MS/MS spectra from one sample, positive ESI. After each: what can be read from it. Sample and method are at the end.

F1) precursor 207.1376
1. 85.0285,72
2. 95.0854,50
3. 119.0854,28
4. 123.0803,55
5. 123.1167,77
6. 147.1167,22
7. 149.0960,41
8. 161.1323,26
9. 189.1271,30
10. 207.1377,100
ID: Ion formula C13H19O2+; adduct and structure open. RT 2.7 min.
Peak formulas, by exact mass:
- 85.0285 C4H5O2+
- 95.0854 C7H11+
- 119.0854 C9H11+
- 123.0803 C8H11O+
- 123.1167 C9H15+
- 147.1167 C11H15+
- 149.0960 C10H13O+
- 161.1323 C12H17+
- 189.1271 C13H17O+
- 207.1377 precursor

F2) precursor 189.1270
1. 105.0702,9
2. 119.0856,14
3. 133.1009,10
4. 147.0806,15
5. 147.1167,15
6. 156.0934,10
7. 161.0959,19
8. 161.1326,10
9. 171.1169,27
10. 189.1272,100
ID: Ion formula C13H17O+; adduct and structure open. Co-elutes with F1, which gives this ion as a fragment: possibly formed in the source. RT 2.7 min.
Peak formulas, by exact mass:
- 105.0702 C8H9+
- 119.0856 C9H11+
- 133.1009 C10H13+
- 147.0806 C10H11O+
- 147.1167 C11H15+
- 156.0934 C12H12+•
- 161.0959 C11H13O+
- 161.1326 C12H17+
- 171.1169 C13H15+
- 189.1272 precursor

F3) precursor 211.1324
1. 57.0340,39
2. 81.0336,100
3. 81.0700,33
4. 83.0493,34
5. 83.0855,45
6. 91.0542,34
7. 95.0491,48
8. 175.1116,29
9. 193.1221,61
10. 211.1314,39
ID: Ion formula C12H19O3+; adduct and structure open. RT 2.9 min.
Peak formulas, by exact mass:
- 57.0340 C3H5O+
- 81.0336 C5H5O+
- 81.0700 C6H9+
- 83.0493 C5H7O+
- 83.0855 C6H11+
- 91.0542 C7H7+
- 95.0491 C6H7O+
- 175.1116 C12H15O+
- 193.1221 C12H17O2+
- 211.1314 precursor
Possible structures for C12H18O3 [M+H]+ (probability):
- 2-furan-octanoic acid, O=C(O)CCCCCCCc1ccco1: 0.29
- not listed: 0.71

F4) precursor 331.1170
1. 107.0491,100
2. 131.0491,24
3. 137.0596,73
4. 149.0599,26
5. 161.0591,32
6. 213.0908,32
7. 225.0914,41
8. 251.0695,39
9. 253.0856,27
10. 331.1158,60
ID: Ion formula C18H19O6+; adduct and structure open. RT 2.9 min.
Peak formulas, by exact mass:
- 107.0491 C7H7O+
- 131.0491 C9H7O+
- 137.0596 C8H9O2+
- 149.0599 C9H9O2+
- 161.0591 C10H9O2+
- 213.0908 C14H13O2+
- 225.0914 C15H13O2+
- 251.0695 C16H11O3+
- 253.0856 C16H13O3+
- 331.1158 precursor
Possible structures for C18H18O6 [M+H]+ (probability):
- Ficusal, COc1cc(C2Oc3c(OC)cc(C=O)cc3C2CO)ccc1O: 0.09
- COc1cc(O)cc(C2Oc3c(OC)cc(C=O)cc3C2CO)c1: 0.05
- not listed: 0.86

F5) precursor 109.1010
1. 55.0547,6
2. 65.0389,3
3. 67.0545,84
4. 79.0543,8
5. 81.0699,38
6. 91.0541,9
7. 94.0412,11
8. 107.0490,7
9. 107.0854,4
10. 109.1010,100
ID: Ion formula C8H13+; adduct and structure open. RT 3.0 min.
Peak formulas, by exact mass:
- 55.0547 C4H7+
- 65.0389 C5H5+
- 67.0545 C5H7+
- 79.0543 C6H7+
- 81.0699 C6H9+
- 109.1010 precursor

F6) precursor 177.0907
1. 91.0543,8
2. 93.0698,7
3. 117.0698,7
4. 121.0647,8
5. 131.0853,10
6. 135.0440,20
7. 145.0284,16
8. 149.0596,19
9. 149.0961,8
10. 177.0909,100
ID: Ion formula C11H13O2+; adduct and structure open. RT 3.0 min.
Peak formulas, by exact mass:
- 91.0543 C7H7+
- 93.0698 C7H9+
- 117.0698 C9H9+
- 121.0647 C8H9O+
- 131.0853 C10H11+
- 135.0440 C8H7O2+
- 149.0596 C9H9O2+
- 149.0961 C10H13O+
- 177.0909 precursor
Possible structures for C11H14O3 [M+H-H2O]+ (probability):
- Methoxyeugenol, C=CCc1cc(OC)c(O)c(OC)c1: 0.11
- not listed: 0.89

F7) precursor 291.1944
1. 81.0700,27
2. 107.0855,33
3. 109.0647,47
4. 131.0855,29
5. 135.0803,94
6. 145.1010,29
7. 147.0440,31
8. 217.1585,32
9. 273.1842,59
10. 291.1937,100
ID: Ion formula C18H27O3+; adduct and structure open. RT 3.1 min.
Peak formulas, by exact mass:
- 81.0700 C6H9+
- 107.0855 C8H11+
- 109.0647 C7H9O+
- 131.0855 C10H11+
- 135.0803 C9H11O+
- 145.1010 C11H13+
- 147.0440 C9H7O2+
- 217.1585 C15H21O+
- 273.1842 C18H25O2+
- 291.1937 precursor

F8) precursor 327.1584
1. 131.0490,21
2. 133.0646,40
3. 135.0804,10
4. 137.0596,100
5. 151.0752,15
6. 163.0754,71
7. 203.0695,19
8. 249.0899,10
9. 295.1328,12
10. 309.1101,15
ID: Ion formula C20H23O4+; adduct and structure open. RT 3.1 min.
Peak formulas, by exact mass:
- 131.0490 C9H7O+
- 133.0646 C9H9O+
- 135.0804 C9H11O+
- 137.0596 C8H9O2+
- 151.0752 C9H11O2+
- 163.0754 C10H11O2+
- 203.0695 C12H11O3+
- 249.0899 C17H13O2+
- 295.1328 C19H19O3+

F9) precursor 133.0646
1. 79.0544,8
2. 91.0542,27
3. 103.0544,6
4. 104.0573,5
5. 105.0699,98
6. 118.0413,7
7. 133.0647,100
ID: Ion formula C9H9O+; adduct and structure open. RT 3.1 min.
Peak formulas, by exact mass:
- 79.0544 C6H7+
- 91.0542 C7H7+
- 103.0544 C8H7+
- 105.0699 C8H9+
- 133.0647 precursor

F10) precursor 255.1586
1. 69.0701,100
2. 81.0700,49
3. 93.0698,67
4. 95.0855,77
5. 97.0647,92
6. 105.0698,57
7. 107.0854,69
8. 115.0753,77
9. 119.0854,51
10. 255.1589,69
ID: Ion formula C14H23O4+; adduct and structure open. RT 3.2 min.
Peak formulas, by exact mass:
- 69.0701 C5H9+
- 81.0700 C6H9+
- 93.0698 C7H9+
- 95.0855 C7H11+
- 97.0647 C6H9O+
- 105.0698 C8H9+
- 107.0854 C8H11+
- 115.0753 C6H11O2+
- 119.0854 C9H11+
- 255.1589 precursor

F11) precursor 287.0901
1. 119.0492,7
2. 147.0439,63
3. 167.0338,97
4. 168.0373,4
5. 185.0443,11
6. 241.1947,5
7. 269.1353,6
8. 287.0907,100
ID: [M+H]+, C16H14O5, c12cc(OC)cc(O)c1C(=O)CC(c1ccc(O)cc1)O2, Sakuranetin [level 2]. Class: Flavonoids. RT 3.3 min.
Peak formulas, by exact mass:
- 119.0492 C8H7O+
- 147.0439 C9H7O2+
- 167.0338 C8H7O4+
- 287.0907 precursor

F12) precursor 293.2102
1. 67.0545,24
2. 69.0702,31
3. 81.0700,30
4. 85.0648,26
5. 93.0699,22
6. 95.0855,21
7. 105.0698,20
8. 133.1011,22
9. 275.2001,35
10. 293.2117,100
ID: C18H29O3+; most likely C18H28O3 as [M+H]+. No structure assigned. Class: Fatty Acyls. RT 3.3 min.
Peak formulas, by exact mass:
- 67.0545 C5H7+
- 69.0702 C5H9+
- 81.0700 C6H9+
- 85.0648 C5H9O+
- 93.0699 C7H9+
- 95.0855 C7H11+
- 105.0698 C8H9+
- 133.1011 C10H13+
- 275.2001 C18H27O2+
- 293.2117 precursor

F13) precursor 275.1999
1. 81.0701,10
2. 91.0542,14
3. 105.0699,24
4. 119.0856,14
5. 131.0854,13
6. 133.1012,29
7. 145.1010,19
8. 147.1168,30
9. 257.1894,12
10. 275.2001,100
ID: Ion formula C18H27O2+; adduct and structure open. Class: Fatty Acyls. Co-elutes with F12, which gives this ion as a fragment: possibly formed in the source. RT 3.3 min.
Peak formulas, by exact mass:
- 81.0701 C6H9+
- 91.0542 C7H7+
- 105.0699 C8H9+
- 119.0856 C9H11+
- 131.0854 C10H11+
- 133.1012 C10H13+
- 145.1010 C11H13+
- 147.1168 C11H15+
- 257.1894 C18H25O+
- 275.2001 precursor

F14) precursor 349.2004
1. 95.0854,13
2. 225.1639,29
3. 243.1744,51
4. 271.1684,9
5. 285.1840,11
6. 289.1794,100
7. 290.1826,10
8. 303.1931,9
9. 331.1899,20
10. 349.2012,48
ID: Ion formula C20H29O5+; adduct and structure open. RT 3.3 min.
Peak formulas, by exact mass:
- 95.0854 C7H11+
- 225.1639 C17H21+
- 243.1744 C17H23O+
- 271.1684 C18H23O2+
- 285.1840 C19H25O2+
- 289.1794 C18H25O3+
- 331.1899 C20H27O4+
- 349.2012 precursor

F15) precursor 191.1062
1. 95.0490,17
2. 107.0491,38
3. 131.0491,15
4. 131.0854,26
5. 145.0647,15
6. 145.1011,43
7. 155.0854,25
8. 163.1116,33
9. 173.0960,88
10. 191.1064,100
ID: Ion formula C12H15O2+; adduct and structure open. Possibly formed in the source. RT 3.3 min.
Peak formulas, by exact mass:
- 95.0490 C6H7O+
- 107.0491 C7H7O+
- 131.0491 C9H7O+
- 131.0854 C10H11+
- 145.0647 C10H9O+
- 145.1011 C11H13+
- 155.0854 C12H11+
- 163.1116 C11H15O+
- 173.0960 C12H13O+
- 191.1064 precursor

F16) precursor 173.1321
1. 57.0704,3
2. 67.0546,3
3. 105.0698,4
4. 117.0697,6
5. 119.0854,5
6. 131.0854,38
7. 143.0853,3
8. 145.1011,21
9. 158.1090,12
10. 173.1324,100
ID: Ion formula C13H17+; adduct and structure open. RT 3.4 min.
Peak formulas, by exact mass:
- 57.0704 C4H9+
- 67.0546 C5H7+
- 105.0698 C8H9+
- 117.0697 C9H9+
- 119.0854 C9H11+
- 131.0854 C10H11+
- 143.0853 C11H11+
- 145.1011 C11H13+
- 158.1090 C12H14+•
- 173.1324 precursor

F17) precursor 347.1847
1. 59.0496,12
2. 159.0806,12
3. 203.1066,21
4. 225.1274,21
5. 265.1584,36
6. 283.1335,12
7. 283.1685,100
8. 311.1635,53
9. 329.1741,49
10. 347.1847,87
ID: Ion formula C20H27O5+; adduct and structure open. RT 3.4 min.
Peak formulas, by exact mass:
- 59.0496 C3H7O+
- 159.0806 C11H11O+
- 203.1066 C13H15O2+
- 225.1274 C16H17O+
- 265.1584 C19H21O+
- 283.1335 C18H19O3+
- 283.1685 C19H23O2+
- 311.1635 C20H23O3+
- 329.1741 C20H25O4+
- 347.1847 precursor

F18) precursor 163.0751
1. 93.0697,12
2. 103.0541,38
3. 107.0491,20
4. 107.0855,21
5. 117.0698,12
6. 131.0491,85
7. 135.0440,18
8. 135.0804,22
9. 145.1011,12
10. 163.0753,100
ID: Ion formula C10H11O2+; adduct and structure open. RT 3.4 min.
Peak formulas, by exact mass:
- 93.0697 C7H9+
- 103.0541 C8H7+
- 107.0491 C7H7O+
- 107.0855 C8H11+
- 117.0698 C9H9+
- 131.0491 C9H7O+
- 135.0440 C8H7O2+
- 135.0804 C9H11O+
- 163.0753 precursor

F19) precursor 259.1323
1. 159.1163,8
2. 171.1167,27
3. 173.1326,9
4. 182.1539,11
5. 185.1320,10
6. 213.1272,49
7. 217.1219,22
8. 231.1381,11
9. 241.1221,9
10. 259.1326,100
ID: Ion formula C16H19O3+; adduct and structure open. RT 3.5 min.
Peak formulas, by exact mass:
- 159.1163 C12H15+
- 171.1167 C13H15+
- 173.1326 C13H17+
- 185.1320 C14H17+
- 213.1272 C15H17O+
- 217.1219 C14H17O2+
- 231.1381 C15H19O2+
- 241.1221 C16H17O2+
- 259.1326 precursor

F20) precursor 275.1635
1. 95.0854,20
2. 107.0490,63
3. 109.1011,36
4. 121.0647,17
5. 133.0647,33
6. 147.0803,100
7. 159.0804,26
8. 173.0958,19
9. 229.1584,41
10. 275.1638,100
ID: Ion formula C17H23O3+; adduct and structure open. RT 3.5 min.
Peak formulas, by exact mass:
- 95.0854 C7H11+
- 107.0490 C7H7O+
- 109.1011 C8H13+
- 121.0647 C8H9O+
- 133.0647 C9H9O+
- 147.0803 C10H11O+
- 159.0804 C11H11O+
- 173.0958 C12H13O+
- 229.1584 C16H21O+
- 275.1638 precursor

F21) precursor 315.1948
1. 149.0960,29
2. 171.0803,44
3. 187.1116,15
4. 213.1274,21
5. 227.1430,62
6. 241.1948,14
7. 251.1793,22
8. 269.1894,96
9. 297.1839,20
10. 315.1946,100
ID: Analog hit: 7-hydroxy-1,4a-dimethyl-9-oxo-7-propan-2-yl-2,3,4,4b,5,6,10,10a-octahydrophenanthrene-1-carboxylic acid | CC(C)C1(O)C=C2C(=O)CC3C(C)(C(=O)O)CCCC3(C)C2CC1 | [M+H-H2O]+ | delta -2.0157 | -H2. Ion formula C20H27O3+. The formula is firmer than the structure. RT 3.5 min.
Peak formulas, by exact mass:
- 149.0960 C10H13O+
- 187.1116 C13H15O+
- 213.1274 C15H17O+
- 227.1430 C16H19O+
- 241.1948 C18H25+
- 251.1793 C19H23+
- 269.1894 C19H25O+
- 297.1839 C20H25O2+
- 315.1946 precursor

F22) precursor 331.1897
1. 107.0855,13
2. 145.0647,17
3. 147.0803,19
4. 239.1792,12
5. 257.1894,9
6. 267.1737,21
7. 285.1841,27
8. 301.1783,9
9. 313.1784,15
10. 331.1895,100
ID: Ion formula C20H27O4+; adduct and structure open. RT 3.5 min.
Peak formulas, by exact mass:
- 107.0855 C8H11+
- 145.0647 C10H9O+
- 147.0803 C10H11O+
- 239.1792 C18H23+
- 257.1894 C18H25O+
- 267.1737 C19H23O+
- 285.1841 C19H25O2+
- 331.1895 precursor

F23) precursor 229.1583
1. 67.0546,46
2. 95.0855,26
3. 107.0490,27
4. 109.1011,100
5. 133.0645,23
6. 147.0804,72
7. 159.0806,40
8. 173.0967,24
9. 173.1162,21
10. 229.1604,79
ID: Ion formula C16H21O+; adduct and structure open. Co-elutes with F20, which gives this ion as a fragment: possibly formed in the source. RT 3.5 min.
Peak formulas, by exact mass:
- 67.0546 C5H7+
- 95.0855 C7H11+
- 107.0490 C7H7O+
- 109.1011 C8H13+
- 133.0645 C9H9O+
- 147.0804 C10H11O+
- 159.0806 C11H11O+
- 173.0967 C12H13O+
- 229.1604 precursor

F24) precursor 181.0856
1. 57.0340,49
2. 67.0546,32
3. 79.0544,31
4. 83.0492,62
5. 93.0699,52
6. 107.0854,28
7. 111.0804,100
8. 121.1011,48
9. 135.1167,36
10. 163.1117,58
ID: Ion formula C10H13O3+; adduct and structure open. RT 3.5 min.
Peak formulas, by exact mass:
- 57.0340 C3H5O+
- 67.0546 C5H7+
- 79.0544 C6H7+
- 83.0492 C5H7O+
- 93.0699 C7H9+
- 107.0854 C8H11+
- 111.0804 C7H11O+

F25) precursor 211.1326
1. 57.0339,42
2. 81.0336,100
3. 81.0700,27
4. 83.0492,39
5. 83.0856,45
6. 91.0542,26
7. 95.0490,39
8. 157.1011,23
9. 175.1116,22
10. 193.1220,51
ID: Ion formula C12H19O3+; adduct and structure open. RT 3.5 min.
Peak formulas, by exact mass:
- 57.0339 C3H5O+
- 81.0336 C5H5O+
- 81.0700 C6H9+
- 83.0492 C5H7O+
- 83.0856 C6H11+
- 91.0542 C7H7+
- 95.0490 C6H7O+
- 157.1011 C12H13+
- 175.1116 C12H15O+
- 193.1220 C12H17O2+
Possible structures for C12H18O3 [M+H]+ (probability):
- 2-furan-octanoic acid, O=C(O)CCCCCCCc1ccco1: 0.29
- not listed: 0.71

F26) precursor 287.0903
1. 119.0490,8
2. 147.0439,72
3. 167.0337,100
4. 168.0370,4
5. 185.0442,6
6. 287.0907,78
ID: Level 2: Sakuranetin | C16H14O5 | [M+H]+ | COc1cc(O)c2c(c1)OC(c1ccc(O)cc1)CC2=O. Compound class: Phenylpropanoids and polyketides / Flavonoids. RT 3.9 min.
Peak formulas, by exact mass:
- 119.0490 C8H7O+
- 147.0439 C9H7O2+
- 167.0337 C8H7O4+
- 287.0907 precursor

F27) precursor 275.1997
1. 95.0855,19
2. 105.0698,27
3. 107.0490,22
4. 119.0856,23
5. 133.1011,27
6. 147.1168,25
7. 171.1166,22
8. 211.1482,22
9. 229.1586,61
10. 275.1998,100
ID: Ion formula C18H27O2+; adduct and structure open. RT 3.9 min.
Peak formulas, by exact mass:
- 95.0855 C7H11+
- 105.0698 C8H9+
- 107.0490 C7H7O+
- 119.0856 C9H11+
- 133.1011 C10H13+
- 147.1168 C11H15+
- 171.1166 C13H15+
- 211.1482 C16H19+
- 229.1586 C16H21O+
- 275.1998 precursor

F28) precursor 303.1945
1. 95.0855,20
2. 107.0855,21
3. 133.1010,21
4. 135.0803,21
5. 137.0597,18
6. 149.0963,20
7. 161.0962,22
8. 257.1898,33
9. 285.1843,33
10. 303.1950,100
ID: Ion formula C19H27O3+; adduct and structure open. RT 3.9 min.
Peak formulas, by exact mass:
- 95.0855 C7H11+
- 107.0855 C8H11+
- 133.1010 C10H13+
- 135.0803 C9H11O+
- 137.0597 C8H9O2+
- 149.0963 C10H13O+
- 161.0962 C11H13O+
- 257.1898 C18H25O+
- 285.1843 C19H25O2+
- 303.1950 precursor

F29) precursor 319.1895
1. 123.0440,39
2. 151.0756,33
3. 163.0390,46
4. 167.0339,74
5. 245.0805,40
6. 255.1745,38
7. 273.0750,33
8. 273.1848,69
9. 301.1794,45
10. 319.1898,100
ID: Ion formula C19H27O4+; adduct and structure open. RT 3.9 min.
Peak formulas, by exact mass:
- 123.0440 C7H7O2+
- 151.0756 C9H11O2+
- 163.0390 C9H7O3+
- 167.0339 C8H7O4+
- 255.1745 C18H23O+
- 273.1848 C18H25O2+
- 301.1794 C19H25O3+
- 319.1898 precursor

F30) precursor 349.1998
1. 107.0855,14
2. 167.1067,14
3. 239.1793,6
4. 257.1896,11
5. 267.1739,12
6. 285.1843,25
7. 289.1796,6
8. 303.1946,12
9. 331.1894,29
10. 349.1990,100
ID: C20H29O5+; most likely C20H28O5 as [M+H]+. No structure assigned. RT 3.9 min.
Peak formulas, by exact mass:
- 107.0855 C8H11+
- 167.1067 C10H15O2+
- 239.1793 C18H23+
- 257.1896 C18H25O+
- 267.1739 C19H23O+
- 285.1843 C19H25O2+
- 289.1796 C18H25O3+
- 303.1946 C19H27O3+
- 331.1894 C20H27O4+
- 349.1990 precursor

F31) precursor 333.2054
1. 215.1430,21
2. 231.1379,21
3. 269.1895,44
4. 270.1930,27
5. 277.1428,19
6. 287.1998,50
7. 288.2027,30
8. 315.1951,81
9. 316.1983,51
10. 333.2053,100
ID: Ion formula C20H29O4+; adduct and structure open. RT 4.0 min.
Peak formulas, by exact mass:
- 215.1430 C15H19O+
- 231.1379 C15H19O2+
- 269.1895 C19H25O+
- 277.1428 C16H21O4+
- 287.1998 C19H27O2+
- 315.1951 C20H27O3+
- 333.2053 precursor

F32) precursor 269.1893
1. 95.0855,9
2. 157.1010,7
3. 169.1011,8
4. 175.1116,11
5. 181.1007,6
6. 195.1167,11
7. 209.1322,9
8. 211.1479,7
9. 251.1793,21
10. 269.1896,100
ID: Ion formula C19H25O+; adduct and structure open. RT 4.0 min.
Peak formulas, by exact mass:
- 95.0855 C7H11+
- 157.1010 C12H13+
- 169.1011 C13H13+
- 175.1116 C12H15O+
- 181.1007 C14H13+
- 195.1167 C15H15+
- 209.1322 C16H17+
- 211.1479 C16H19+
- 251.1793 C19H23+
- 269.1896 precursor

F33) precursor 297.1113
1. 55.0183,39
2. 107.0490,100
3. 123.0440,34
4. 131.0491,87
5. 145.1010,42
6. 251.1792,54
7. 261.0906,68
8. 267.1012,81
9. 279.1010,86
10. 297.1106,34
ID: Ion formula C18H17O4+; adduct and structure open. RT 4.0 min.
Peak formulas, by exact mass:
- 55.0183 C3H3O+
- 107.0490 C7H7O+
- 123.0440 C7H7O2+
- 131.0491 C9H7O+
- 145.1010 C11H13+
- 261.0906 C18H13O2+
- 267.1012 C17H15O3+
- 279.1010 C18H15O3+
- 297.1106 precursor

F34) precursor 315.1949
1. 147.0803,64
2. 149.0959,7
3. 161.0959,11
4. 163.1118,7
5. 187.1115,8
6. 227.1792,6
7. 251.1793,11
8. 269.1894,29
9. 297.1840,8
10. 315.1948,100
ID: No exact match. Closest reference: 7-hydroxy-1,4a-dimethyl-9-oxo-7-propan-2-yl-2,3,4,4b,5,6,10,10a-octahydrophenanthrene-1-carboxylic acid, CC(C)C1(O)C=C2C(=O)CC3C(C)(C(=O)O)CCCC3(C)C2CC1 ([M+H-H2O]+ 317.2111), shifted by -2.0157 (-H2). That gives C20H27O3+. The link is tentative. Possibly an in-source product of F31. RT 4.0 min.
Peak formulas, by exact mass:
- 147.0803 C10H11O+
- 149.0959 C10H13O+
- 161.0959 C11H13O+
- 163.1118 C11H15O+
- 187.1115 C13H15O+
- 227.1792 C17H23+
- 251.1793 C19H23+
- 269.1894 C19H25O+
- 297.1840 C20H25O2+
- 315.1948 precursor

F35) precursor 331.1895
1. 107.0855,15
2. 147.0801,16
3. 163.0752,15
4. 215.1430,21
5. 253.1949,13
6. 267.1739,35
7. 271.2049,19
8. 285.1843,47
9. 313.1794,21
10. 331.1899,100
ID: Ion formula C20H27O4+; adduct and structure open. RT 4.0 min.
Peak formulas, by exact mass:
- 107.0855 C8H11+
- 147.0801 C10H11O+
- 163.0752 C10H11O2+
- 215.1430 C15H19O+
- 253.1949 C19H25+
- 267.1739 C19H23O+
- 285.1843 C19H25O2+
- 313.1794 C20H25O3+
- 331.1899 precursor

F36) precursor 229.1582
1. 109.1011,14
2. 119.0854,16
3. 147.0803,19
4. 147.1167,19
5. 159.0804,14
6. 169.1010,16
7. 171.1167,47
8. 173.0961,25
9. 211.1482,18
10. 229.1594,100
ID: Ion formula C16H21O+; adduct and structure open. RT 4.0 min.
Peak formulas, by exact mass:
- 109.1011 C8H13+
- 119.0854 C9H11+
- 147.0803 C10H11O+
- 147.1167 C11H15+
- 159.0804 C11H11O+
- 169.1010 C13H13+
- 171.1167 C13H15+
- 173.0961 C12H13O+
- 211.1482 C16H19+
- 229.1594 precursor

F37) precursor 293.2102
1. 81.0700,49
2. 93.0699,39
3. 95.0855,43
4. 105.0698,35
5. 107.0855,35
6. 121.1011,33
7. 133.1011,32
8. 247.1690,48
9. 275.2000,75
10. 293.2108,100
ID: Ion formula C18H29O3+; adduct and structure open. RT 4.1 min.
Peak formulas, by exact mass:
- 81.0700 C6H9+
- 93.0699 C7H9+
- 95.0855 C7H11+
- 105.0698 C8H9+
- 107.0855 C8H11+
- 121.1011 C9H13+
- 133.1011 C10H13+
- 247.1690 C16H23O2+
- 275.2000 C18H27O2+
- 293.2108 precursor

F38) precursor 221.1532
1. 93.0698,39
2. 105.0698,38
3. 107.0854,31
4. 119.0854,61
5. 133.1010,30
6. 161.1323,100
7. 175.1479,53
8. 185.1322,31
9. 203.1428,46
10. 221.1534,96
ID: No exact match. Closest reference: Walleminone, C=C1CC(O)C(O)C(C)C(=O)CC2C1CC2(C)C ([M+H-H2O]+ 235.1693), shifted by -14.0157 (-CH2). That gives C14H21O2+. Treat the relationship as a lead only. RT 4.1 min.
Peak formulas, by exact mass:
- 93.0698 C7H9+
- 105.0698 C8H9+
- 107.0854 C8H11+
- 119.0854 C9H11+
- 133.1010 C10H13+
- 161.1323 C12H17+
- 175.1479 C13H19+
- 185.1322 C14H17+
- 203.1428 C14H19O+
- 221.1534 precursor

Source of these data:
MS platform: Q Exactive
Preparation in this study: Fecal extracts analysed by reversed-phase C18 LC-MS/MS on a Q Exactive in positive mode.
Sample metadata: run type: medium control
Project: ONR Primary - Rat - fecal
